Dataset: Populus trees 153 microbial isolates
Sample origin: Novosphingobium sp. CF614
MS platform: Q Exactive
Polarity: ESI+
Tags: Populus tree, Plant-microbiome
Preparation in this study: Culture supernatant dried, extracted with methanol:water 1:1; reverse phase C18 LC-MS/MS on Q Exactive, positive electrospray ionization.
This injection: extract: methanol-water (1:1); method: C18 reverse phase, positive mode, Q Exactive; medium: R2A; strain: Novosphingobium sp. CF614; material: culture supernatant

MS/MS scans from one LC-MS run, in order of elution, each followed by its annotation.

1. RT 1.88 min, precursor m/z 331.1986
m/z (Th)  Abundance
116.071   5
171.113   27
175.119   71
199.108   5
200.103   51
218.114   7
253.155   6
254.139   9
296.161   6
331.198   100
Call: Likely formula C14H26N4O5 ([M+H]+, ion C14H27N4O5+). (p = 0.94).
Peaks:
  m/z 116.071 C5H10NO2+
  m/z 171.113 C8H15N2O2+
  m/z 175.119 C6H15N4O2+
  m/z 199.108 C9H15N2O3+
  m/z 200.103 C8H14N3O3+
  m/z 218.114 C8H16N3O4+
  m/z 253.155 C13H21N2O3+ (CH6N2O2 lost)
  m/z 254.139 C13H20NO4+ (CH7N3O lost)
  m/z 296.161 C14H22N3O4+ (H2O + NH3 lost)
  m/z 331.198 precursor

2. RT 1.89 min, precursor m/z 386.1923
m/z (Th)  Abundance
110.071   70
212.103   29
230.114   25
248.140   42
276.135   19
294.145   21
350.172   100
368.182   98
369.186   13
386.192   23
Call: Likely formula C17H27N3O7 ([M+H]+, ion C17H28N3O7+). (p = 0.99).
Peaks:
  m/z 110.071 C5H8N3+
  m/z 212.103 C9H14N3O3+
  m/z 230.114 C9H16N3O4+
  m/z 248.140 C13H18N3O2+
  m/z 276.135 C14H18N3O3+
  m/z 294.145 C14H20N3O4+ (C3H8O3 lost)
  m/z 350.172 C17H24N3O5+ (2 H2O lost)
  m/z 368.182 C17H26N3O6+ (H2O lost)
  m/z 386.192 precursor

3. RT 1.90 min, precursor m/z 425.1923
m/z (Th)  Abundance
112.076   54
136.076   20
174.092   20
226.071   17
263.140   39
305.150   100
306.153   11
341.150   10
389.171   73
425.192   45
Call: Likely formula C20H28N2O8 ([M+H]+, ion C20H29N2O8+). (p = 0.91).
Peaks:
  m/z 112.076 C6H10NO+
  m/z 136.076 C8H10NO+
  m/z 174.092 C11H12NO+
  m/z 226.071 C10H12NO5+
  m/z 263.140 C14H19N2O3+
  m/z 305.150 C16H21N2O4+
  m/z 341.150 C19H21N2O4+ (CH8O4 lost)
  m/z 389.171 C20H25N2O6+ (2 H2O lost)
  m/z 425.192 precursor

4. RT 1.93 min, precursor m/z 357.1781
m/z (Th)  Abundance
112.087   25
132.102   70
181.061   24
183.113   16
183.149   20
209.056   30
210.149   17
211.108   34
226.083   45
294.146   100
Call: Likely formula C15H24N4O6 ([M+H]+, ion C15H25N4O6+). (p = 0.93).
Peaks:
  m/z 112.087 C5H10N3+
  m/z 132.102 C6H14NO2+
  m/z 181.061 C8H9N2O3+
  m/z 183.113 C9H15N2O2+
  m/z 183.149 C10H19N2O+
  m/z 209.056 C9H9N2O4+
  m/z 210.149 C12H20NO2+
  m/z 211.108 C10H15N2O3+
  m/z 226.083 C9H12N3O4+
  m/z 294.146 C14H20N3O4+ (CH5NO2 lost)

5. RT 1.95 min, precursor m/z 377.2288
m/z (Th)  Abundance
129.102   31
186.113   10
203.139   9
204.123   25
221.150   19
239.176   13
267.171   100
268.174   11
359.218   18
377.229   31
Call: Likely formula C17H32N2O7 ([M+H]+, ion C17H33N2O7+). (p = 0.91).
Peaks:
  m/z 129.102 C6H13N2O+
  m/z 186.113 C9H16NO3+
  m/z 203.139 C9H19N2O3+
  m/z 204.123 C9H18NO4+
  m/z 221.150 C9H21N2O4+
  m/z 239.176 C13H23N2O2+
  m/z 267.171 C14H23N2O3+
  m/z 359.218 C17H31N2O6+ (H2O lost)
  m/z 377.229 precursor

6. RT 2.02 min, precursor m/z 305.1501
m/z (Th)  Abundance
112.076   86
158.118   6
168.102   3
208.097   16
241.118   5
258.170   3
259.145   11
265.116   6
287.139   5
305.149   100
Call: Composition C16H21N2O4+; not identified further. Likely class: Carboxylic acids and derivatives. (p = 0.98).
Peaks:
  m/z 112.076 C6H10NO+
  m/z 158.118 C8H16NO2+
  m/z 208.097 C11H14NO3+ (C5H7NO lost)
  m/z 241.118 C11H17N2O4+ (C5H4 lost)
  m/z 259.145 C15H19N2O2+ (CH2O2 lost)
  m/z 287.139 C16H19N2O3+ (H2O lost)
  m/z 305.149 precursor

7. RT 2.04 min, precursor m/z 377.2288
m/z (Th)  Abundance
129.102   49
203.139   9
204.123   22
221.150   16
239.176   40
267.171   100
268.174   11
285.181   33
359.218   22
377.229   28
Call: Likely formula C17H32N2O7 ([M+H]+, ion C17H33N2O7+). (p = 0.84).
Peaks:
  m/z 129.102 C6H13N2O+
  m/z 203.139 C9H19N2O3+
  m/z 204.123 C9H18NO4+
  m/z 221.150 C9H21N2O4+
  m/z 239.176 C13H23N2O2+
  m/z 267.171 C14H23N2O3+
  m/z 285.181 C14H25N2O4+ (C3H8O3 lost)
  m/z 359.218 C17H31N2O6+ (H2O lost)
  m/z 377.229 precursor

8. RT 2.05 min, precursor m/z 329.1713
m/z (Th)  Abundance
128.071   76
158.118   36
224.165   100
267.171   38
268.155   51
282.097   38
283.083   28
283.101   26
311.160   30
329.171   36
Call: Likely formula C15H24N2O6 ([M+H]+, ion C15H25N2O6+). (p = 0.77).
Peaks:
  m/z 128.071 C6H10NO2+
  m/z 158.118 C8H16NO2+
  m/z 224.165 C13H22NO2+
  m/z 267.171 C14H23N2O3+ (CH2O3 lost)
  m/z 268.155 C14H22NO4+ (CH3NO2 lost)
  m/z 311.160 C15H23N2O5+ (H2O lost)
  m/z 329.171 precursor

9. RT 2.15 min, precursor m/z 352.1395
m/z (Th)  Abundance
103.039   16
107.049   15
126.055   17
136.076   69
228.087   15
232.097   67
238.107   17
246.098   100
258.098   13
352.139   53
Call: Composition C17H22NO7+; not identified further. (p = 0.99).
Peaks:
  m/z 103.039 C4H7O3+
  m/z 107.049 C7H7O+
  m/z 126.055 C6H8NO2+
  m/z 136.076 C8H10NO+
  m/z 228.087 C10H14NO5+
  m/z 232.097 C13H14NO3+
  m/z 238.107 C12H16NO4+
  m/z 246.098 C10H16NO6+
  m/z 258.098 C11H16NO6+ (C6H6O lost)
  m/z 352.139 precursor

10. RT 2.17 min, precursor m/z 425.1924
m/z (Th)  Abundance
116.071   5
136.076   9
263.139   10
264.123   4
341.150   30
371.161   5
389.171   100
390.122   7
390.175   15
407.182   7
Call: Likely formula C20H28N2O8 ([M+H]+, ion C20H29N2O8+). (p = 0.93).
Peaks:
  m/z 116.071 C5H10NO2+
  m/z 136.076 C8H10NO+
  m/z 263.139 C14H19N2O3+
  m/z 341.150 C19H21N2O4+ (CH8O4 lost)
  m/z 371.161 C20H23N2O5+ (3 H2O lost)
  m/z 389.171 C20H25N2O6+ (2 H2O lost)
  m/z 407.182 C20H27N2O7+ (H2O lost)
Ranked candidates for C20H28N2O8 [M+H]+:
  O=C(O)C(Cc1ccccc1)NC(=O)C1CCCN1CC(=O)C(O)C(O)C(O)CO (in silico) 0.07
  O=C(O)C(Cc1ccccc1)NC(=O)C1CCCN1CC1(O)OC(CO)C(O)C1O (in silico) 0.06
  not listed 0.87

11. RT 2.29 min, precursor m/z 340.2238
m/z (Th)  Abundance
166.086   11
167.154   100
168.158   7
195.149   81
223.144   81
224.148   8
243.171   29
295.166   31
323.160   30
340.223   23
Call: Likely formula C17H29N3O4 ([M+H]+, ion C17H30N3O4+). (p = 0.94).
Peaks:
  m/z 166.086 C9H12NO2+
  m/z 167.154 C10H19N2+
  m/z 195.149 C11H19N2O+
  m/z 223.144 C12H19N2O2+
  m/z 243.171 C12H23N2O3+ (C5H7NO lost)
  m/z 295.166 C15H23N2O4+ (C2H7N lost)
  m/z 340.223 precursor

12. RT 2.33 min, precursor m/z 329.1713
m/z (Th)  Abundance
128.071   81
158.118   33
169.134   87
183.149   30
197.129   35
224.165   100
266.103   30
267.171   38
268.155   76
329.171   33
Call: Composition C15H25N2O6+; not identified further. (p = 0.99).
Peaks:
  m/z 128.071 C6H10NO2+
  m/z 158.118 C8H16NO2+
  m/z 169.134 C9H17N2O+
  m/z 183.149 C10H19N2O+
  m/z 197.129 C10H17N2O2+
  m/z 224.165 C13H22NO2+
  m/z 266.103 C13H16NO5+ (C2H9NO lost)
  m/z 267.171 C14H23N2O3+ (CH2O3 lost)
  m/z 268.155 C14H22NO4+ (CH3NO2 lost)
  m/z 329.171 precursor

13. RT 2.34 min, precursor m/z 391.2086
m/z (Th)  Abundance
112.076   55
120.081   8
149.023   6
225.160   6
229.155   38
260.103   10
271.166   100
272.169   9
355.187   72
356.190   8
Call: Likely formula C17H30N2O8 ([M+H]+, ion C17H31N2O8+). Likely class: Carboxylic acids and derivatives. (p = 0.91).
Peaks:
  m/z 112.076 C6H10NO+
  m/z 120.081 C8H10N+
  m/z 149.023 C8H5O3+
  m/z 225.160 C12H21N2O2+
  m/z 229.155 C11H21N2O3+
  m/z 271.166 C13H23N2O4+
  m/z 355.187 C17H27N2O6+ (2 H2O lost)

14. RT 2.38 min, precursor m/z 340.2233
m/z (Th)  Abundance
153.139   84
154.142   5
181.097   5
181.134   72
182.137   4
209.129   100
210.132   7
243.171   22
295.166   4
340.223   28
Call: Likely formula C17H29N3O4 ([M+H]+, ion C17H30N3O4+). (p = 0.98).
Peaks:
  m/z 153.139 C9H17N2+
  m/z 181.097 C9H13N2O2+
  m/z 181.134 C10H17N2O+
  m/z 209.129 C11H17N2O2+
  m/z 243.171 C12H23N2O3+ (C5H7NO lost)
  m/z 340.223 precursor

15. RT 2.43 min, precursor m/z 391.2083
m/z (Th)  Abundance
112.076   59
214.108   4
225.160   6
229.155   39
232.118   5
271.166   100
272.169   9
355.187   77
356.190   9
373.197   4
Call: Likely formula C17H30N2O8 ([M+H]+, ion C17H31N2O8+). (p = 0.93).
Peaks:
  m/z 112.076 C6H10NO+
  m/z 225.160 C12H21N2O2+
  m/z 229.155 C11H21N2O3+
  m/z 232.118 C10H18NO5+
  m/z 271.166 C13H23N2O4+
  m/z 355.187 C17H27N2O6+ (2 H2O lost)
  m/z 373.197 C17H29N2O7+ (H2O lost)

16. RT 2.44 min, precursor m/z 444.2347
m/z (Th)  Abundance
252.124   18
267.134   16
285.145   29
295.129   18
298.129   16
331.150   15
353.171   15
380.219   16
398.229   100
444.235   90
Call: Likely formula C20H33N3O8 ([M+H]+, ion C20H34N3O8+). (p = 0.93).
Peaks:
  m/z 252.124 C13H18NO4+
  m/z 267.134 C13H19N2O4+
  m/z 285.145 C13H21N2O5+
  m/z 295.129 C14H19N2O5+
  m/z 298.129 C14H20NO6+
  m/z 331.150 C14H23N2O7+
  m/z 353.171 C17H25N2O6+ (C3H9NO2 lost)
  m/z 380.219 C19H30N3O5+ (CH2O2 + H2O lost)
  m/z 398.229 C19H32N3O6+ (CH2O2 lost)
  m/z 444.235 precursor

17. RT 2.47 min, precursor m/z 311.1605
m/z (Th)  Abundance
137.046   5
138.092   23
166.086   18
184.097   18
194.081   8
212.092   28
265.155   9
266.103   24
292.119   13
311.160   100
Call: Composition C15H23N2O5+; not identified further. (p = 0.92).
Peaks:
  m/z 138.092 C8H12NO+
  m/z 166.086 C9H12NO2+
  m/z 184.097 C9H14NO3+
  m/z 194.081 C10H12NO3+
  m/z 212.092 C10H14NO4+ (C5H9NO lost)
  m/z 265.155 C14H21N2O3+ (CH2O2 lost)
  m/z 266.103 C13H16NO5+ (C2H7N lost)
  m/z 311.160 precursor

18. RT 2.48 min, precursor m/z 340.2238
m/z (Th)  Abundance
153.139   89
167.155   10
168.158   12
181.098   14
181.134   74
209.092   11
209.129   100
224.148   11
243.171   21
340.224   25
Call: Likely formula C17H29N3O4 ([M+H]+, ion C17H30N3O4+). (p = 0.96).
Peaks:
  m/z 153.139 C9H17N2+
  m/z 167.155 C10H19N2+
  m/z 181.098 C9H13N2O2+
  m/z 181.134 C10H17N2O+
  m/z 209.092 C10H13N2O3+
  m/z 209.129 C11H17N2O2+
  m/z 243.171 C12H23N2O3+ (C5H7NO lost)
  m/z 340.224 precursor

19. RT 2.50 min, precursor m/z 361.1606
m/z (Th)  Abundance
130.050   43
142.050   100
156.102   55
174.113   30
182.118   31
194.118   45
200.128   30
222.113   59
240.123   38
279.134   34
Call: Likely formula C15H24N2O8 ([M+H]+, ion C15H25N2O8+). (p = 1.00).
Peaks:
  m/z 130.050 C5H8NO3+
  m/z 142.050 C6H8NO3+
  m/z 156.102 C8H14NO2+
  m/z 174.113 C8H16NO3+
  m/z 182.118 C10H16NO2+
  m/z 194.118 C11H16NO2+
  m/z 200.128 C10H18NO3+
  m/z 222.113 C12H16NO3+
  m/z 240.123 C12H18NO4+
  m/z 279.134 C14H19N2O4+ (CH6O4 lost)

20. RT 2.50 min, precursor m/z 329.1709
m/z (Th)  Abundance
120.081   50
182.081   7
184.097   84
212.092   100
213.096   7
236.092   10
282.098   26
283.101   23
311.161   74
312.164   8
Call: Likely formula C15H24N2O6 ([M+H]+, ion C15H25N2O6+). (p = 0.98).
Peaks:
  m/z 120.081 C8H10N+
  m/z 182.081 C9H12NO3+
  m/z 184.097 C9H14NO3+
  m/z 212.092 C10H14NO4+
  m/z 236.092 C12H14NO4+ (C3H11NO2 lost)
  m/z 311.161 C15H23N2O5+ (H2O lost)

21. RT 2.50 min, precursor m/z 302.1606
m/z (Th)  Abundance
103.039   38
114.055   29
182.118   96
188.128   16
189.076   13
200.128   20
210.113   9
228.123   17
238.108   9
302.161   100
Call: Composition C14H24NO6+; not identified further. (p = 0.99).
Peaks:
  m/z 103.039 C4H7O3+
  m/z 114.055 C5H8NO2+
  m/z 182.118 C10H16NO2+
  m/z 188.128 C9H18NO3+
  m/z 189.076 C8H13O5+
  m/z 200.128 C10H18NO3+
  m/z 210.113 C11H16NO3+ (C3H8O3 lost)
  m/z 228.123 C11H18NO4+ (C3H6O2 lost)
  m/z 238.108 C12H16NO4+ (C2H8O2 lost)
  m/z 302.161 precursor

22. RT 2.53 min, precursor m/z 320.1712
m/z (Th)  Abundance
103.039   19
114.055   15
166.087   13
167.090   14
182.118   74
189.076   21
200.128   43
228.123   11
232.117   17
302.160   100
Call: Likely formula C14H25NO7 ([M+H]+, ion C14H26NO7+). (p = 0.96).
Peaks:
  m/z 103.039 C4H7O3+
  m/z 114.055 C5H8NO2+
  m/z 166.087 C9H12NO2+
  m/z 182.118 C10H16NO2+
  m/z 189.076 C8H13O5+
  m/z 200.128 C10H18NO3+
  m/z 228.123 C11H18NO4+ (C3H8O3 lost)
  m/z 302.160 C14H24NO6+ (H2O lost)

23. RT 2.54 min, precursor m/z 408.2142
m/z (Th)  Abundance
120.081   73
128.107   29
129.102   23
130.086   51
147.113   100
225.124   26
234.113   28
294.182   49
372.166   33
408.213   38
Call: Likely formula C20H29N3O6 ([M+H]+, ion C20H30N3O6+). (p = 0.95).
Peaks:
  m/z 120.081 C8H10N+
  m/z 128.107 C7H14NO+
  m/z 129.102 C6H13N2O+
  m/z 130.086 C6H12NO2+
  m/z 147.113 C6H15N2O2+
  m/z 225.124 C11H17N2O3+
  m/z 234.113 C13H16NO3+
  m/z 294.182 C15H24N3O3+
  m/z 408.213 precursor

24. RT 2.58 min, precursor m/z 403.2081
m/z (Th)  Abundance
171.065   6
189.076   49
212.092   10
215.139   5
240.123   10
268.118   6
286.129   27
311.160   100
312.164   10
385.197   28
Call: Likely formula C18H30N2O8 ([M+H]+, ion C18H31N2O8+). (p = 0.97).
Peaks:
  m/z 171.065 C8H11O4+
  m/z 189.076 C8H13O5+
  m/z 212.092 C10H14NO4+
  m/z 215.139 C10H19N2O3+
  m/z 240.123 C12H18NO4+
  m/z 268.118 C13H18NO5+
  m/z 286.129 C13H20NO6+
  m/z 311.160 C15H23N2O5+ (C3H8O3 lost)
  m/z 385.197 C18H29N2O7+ (H2O lost)

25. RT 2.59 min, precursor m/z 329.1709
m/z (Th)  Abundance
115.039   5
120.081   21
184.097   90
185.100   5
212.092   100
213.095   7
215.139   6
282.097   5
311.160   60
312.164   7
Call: Likely formula C15H24N2O6 ([M+H]+, ion C15H25N2O6+). (p = 0.99).
Peaks:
  m/z 115.039 C5H7O3+
  m/z 120.081 C8H10N+
  m/z 184.097 C9H14NO3+
  m/z 212.092 C10H14NO4+
  m/z 215.139 C10H19N2O3+
  m/z 311.160 C15H23N2O5+ (H2O lost)
Ranked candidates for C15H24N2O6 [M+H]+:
  CC(C)C(NC(=O)C1CCCN1C(=O)CCCC(=O)O)C(=O)O (in silico) 0.21
  not listed 0.79

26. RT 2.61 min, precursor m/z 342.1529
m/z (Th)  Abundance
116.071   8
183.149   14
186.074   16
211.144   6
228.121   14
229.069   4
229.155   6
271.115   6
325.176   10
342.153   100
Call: Likely formula C14H25NO7 ([M+Na]+, ion C14H25NNaO7+). Likely class: Carboxylic acids and derivatives. This ion alone may not settle the call. (p = 0.93).
Peaks:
  m/z 116.071 C5H10NO2+
  m/z 186.074 C6H13NNaO4+
  m/z 228.121 C9H19NNaO4+
  m/z 229.069 C8H14NaO6+
  m/z 271.115 C11H20NaO6+ (C3H5NO lost)
  m/z 342.153 precursor

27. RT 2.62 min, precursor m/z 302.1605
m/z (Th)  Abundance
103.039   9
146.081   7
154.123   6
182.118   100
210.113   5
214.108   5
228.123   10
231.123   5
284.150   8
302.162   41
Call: Composition C14H24NO6+; not identified further. (p = 0.98).
Peaks:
  m/z 103.039 C4H7O3+
  m/z 146.081 C6H12NO3+
  m/z 154.123 C9H16NO+
  m/z 182.118 C10H16NO2+
  m/z 210.113 C11H16NO3+ (C3H8O3 lost)
  m/z 214.108 C10H16NO4+ (C4H8O2 lost)
  m/z 228.123 C11H18NO4+ (C3H6O2 lost)
  m/z 231.123 C11H19O5+ (C3H5NO lost)
  m/z 284.150 C14H22NO5+ (H2O lost)
  m/z 302.162 precursor

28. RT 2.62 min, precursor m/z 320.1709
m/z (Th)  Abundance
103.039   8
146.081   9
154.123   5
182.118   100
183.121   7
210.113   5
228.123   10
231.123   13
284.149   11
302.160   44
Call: Likely formula C14H25NO7 ([M+H]+, ion C14H26NO7+). (p = 0.99).
Peaks:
  m/z 103.039 C4H7O3+
  m/z 146.081 C6H12NO3+
  m/z 154.123 C9H16NO+
  m/z 182.118 C10H16NO2+
  m/z 210.113 C11H16NO3+
  m/z 228.123 C11H18NO4+ (C3H8O3 lost)
  m/z 231.123 C11H19O5+ (C3H7NO2 lost)
  m/z 284.149 C14H22NO5+ (2 H2O lost)
  m/z 302.160 C14H24NO6+ (H2O lost)

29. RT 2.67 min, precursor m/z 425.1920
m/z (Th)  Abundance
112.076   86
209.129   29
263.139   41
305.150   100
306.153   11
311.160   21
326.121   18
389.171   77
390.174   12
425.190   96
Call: Likely formula C20H28N2O8 ([M+H]+, ion C20H29N2O8+). (p = 0.97).
Peaks:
  m/z 112.076 C6H10NO+
  m/z 209.129 C11H17N2O2+
  m/z 263.139 C14H19N2O3+
  m/z 305.150 C16H21N2O4+
  m/z 311.160 C15H23N2O5+
  m/z 389.171 C20H25N2O6+ (2 H2O lost)
  m/z 425.190 precursor

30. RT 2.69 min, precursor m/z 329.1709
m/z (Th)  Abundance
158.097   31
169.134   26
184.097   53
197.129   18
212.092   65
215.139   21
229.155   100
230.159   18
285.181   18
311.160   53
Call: Likely formula C15H24N2O6 ([M+H]+, ion C15H25N2O6+). (p = 0.97).
Peaks:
  m/z 158.097 C11H12N+
  m/z 169.134 C9H17N2O+
  m/z 184.097 C9H14NO3+
  m/z 197.129 C10H17N2O2+
  m/z 212.092 C10H14NO4+
  m/z 215.139 C10H19N2O3+
  m/z 229.155 C11H21N2O3+
  m/z 285.181 C14H25N2O4+ (CO2 lost)
  m/z 311.160 C15H23N2O5+ (H2O lost)

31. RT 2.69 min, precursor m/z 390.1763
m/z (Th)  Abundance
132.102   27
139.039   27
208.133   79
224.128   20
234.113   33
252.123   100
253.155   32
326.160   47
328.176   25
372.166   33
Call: Composition C17H28NO9+; not identified further. (p = 0.99).
Peaks:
  m/z 132.102 C6H14NO2+
  m/z 139.039 C7H7O3+
  m/z 208.133 C12H18NO2+
  m/z 224.128 C12H18NO3+
  m/z 252.123 C13H18NO4+
  m/z 326.160 C16H24NO6+ (CH2O2 + H2O lost)
  m/z 328.176 C16H26NO6+ (CH2O3 lost)
  m/z 372.166 C17H26NO8+ (H2O lost)

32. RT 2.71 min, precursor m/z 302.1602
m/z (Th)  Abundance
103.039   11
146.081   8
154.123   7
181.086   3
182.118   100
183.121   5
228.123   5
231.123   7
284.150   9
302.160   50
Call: Composition C14H24NO6+; not identified further. (p = 0.98).
Peaks:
  m/z 103.039 C4H7O3+
  m/z 146.081 C6H12NO3+
  m/z 154.123 C9H16NO+
  m/z 182.118 C10H16NO2+
  m/z 228.123 C11H18NO4+ (C3H6O2 lost)
  m/z 231.123 C11H19O5+ (C3H5NO lost)
  m/z 284.150 C14H22NO5+ (H2O lost)
  m/z 302.160 precursor

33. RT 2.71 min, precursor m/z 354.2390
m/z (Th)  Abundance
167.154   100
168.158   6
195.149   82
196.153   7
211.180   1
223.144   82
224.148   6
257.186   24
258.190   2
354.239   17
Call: Likely formula C18H31N3O4 ([M+H]+, ion C18H32N3O4+). (p = 0.92).
Peaks:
  m/z 167.154 C10H19N2+
  m/z 195.149 C11H19N2O+
  m/z 223.144 C12H19N2O2+
  m/z 257.186 C13H25N2O3+ (C5H7NO lost)
  m/z 354.239 precursor

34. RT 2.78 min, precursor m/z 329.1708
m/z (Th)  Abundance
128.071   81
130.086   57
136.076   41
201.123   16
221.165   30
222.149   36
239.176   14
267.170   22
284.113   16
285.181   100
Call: Likely formula C15H24N2O6 ([M+H]+, ion C15H25N2O6+). (p = 0.90).
Peaks:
  m/z 128.071 C6H10NO2+
  m/z 130.086 C6H12NO2+
  m/z 136.076 C8H10NO+
  m/z 201.123 C9H17N2O3+
  m/z 221.165 C13H21N2O+
  m/z 222.149 C13H20NO2+
  m/z 239.176 C13H23N2O2+ (C2H2O4 lost)
  m/z 267.170 C14H23N2O3+ (CH2O3 lost)
  m/z 284.113 C13H18NO6+ (C2H7N lost)
  m/z 285.181 C14H25N2O4+ (CO2 lost)

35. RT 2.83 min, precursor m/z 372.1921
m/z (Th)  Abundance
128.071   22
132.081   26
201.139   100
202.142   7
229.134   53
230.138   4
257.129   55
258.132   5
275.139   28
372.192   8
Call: Likely formula C20H25N3O4 ([M+H]+, ion C20H26N3O4+). (p = 0.98).
Peaks:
  m/z 128.071 C6H10NO2+
  m/z 132.081 C9H10N+
  m/z 201.139 C13H17N2+
  m/z 229.134 C14H17N2O+
  m/z 257.129 C15H17N2O2+
  m/z 275.139 C15H19N2O3+ (C5H7NO lost)
  m/z 372.192 precursor

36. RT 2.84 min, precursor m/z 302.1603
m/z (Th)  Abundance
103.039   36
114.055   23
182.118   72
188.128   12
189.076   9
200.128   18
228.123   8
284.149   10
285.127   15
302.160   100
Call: Composition C14H24NO6+; not identified further. (p = 0.99).
Peaks:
  m/z 103.039 C4H7O3+
  m/z 114.055 C5H8NO2+
  m/z 182.118 C10H16NO2+
  m/z 188.128 C9H18NO3+
  m/z 189.076 C8H13O5+
  m/z 200.128 C10H18NO3+
  m/z 228.123 C11H18NO4+ (C3H6O2 lost)
  m/z 284.149 C14H22NO5+ (H2O lost)
  m/z 302.160 precursor

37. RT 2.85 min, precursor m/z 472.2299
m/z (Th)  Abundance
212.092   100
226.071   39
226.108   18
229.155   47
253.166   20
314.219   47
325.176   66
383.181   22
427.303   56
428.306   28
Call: Likely formula C21H33N3O9 ([M+H]+, ion C21H34N3O9+). (p = 0.93).
Peaks:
  m/z 212.092 C10H14NO4+
  m/z 226.071 C10H12NO5+
  m/z 226.108 C11H16NO4+
  m/z 229.155 C11H21N2O3+
  m/z 325.176 C16H25N2O5+
  m/z 383.181 C18H27N2O7+ (C3H7NO2 lost)

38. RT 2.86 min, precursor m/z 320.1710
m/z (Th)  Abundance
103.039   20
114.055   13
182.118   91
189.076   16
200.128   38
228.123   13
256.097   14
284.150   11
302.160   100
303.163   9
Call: Likely formula C14H25NO7 ([M+H]+, ion C14H26NO7+). (p = 0.99).
Peaks:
  m/z 103.039 C4H7O3+
  m/z 114.055 C5H8NO2+
  m/z 182.118 C10H16NO2+
  m/z 189.076 C8H13O5+
  m/z 200.128 C10H18NO3+
  m/z 228.123 C11H18NO4+ (C3H8O3 lost)
  m/z 284.150 C14H22NO5+ (2 H2O lost)
  m/z 302.160 C14H24NO6+ (H2O lost)
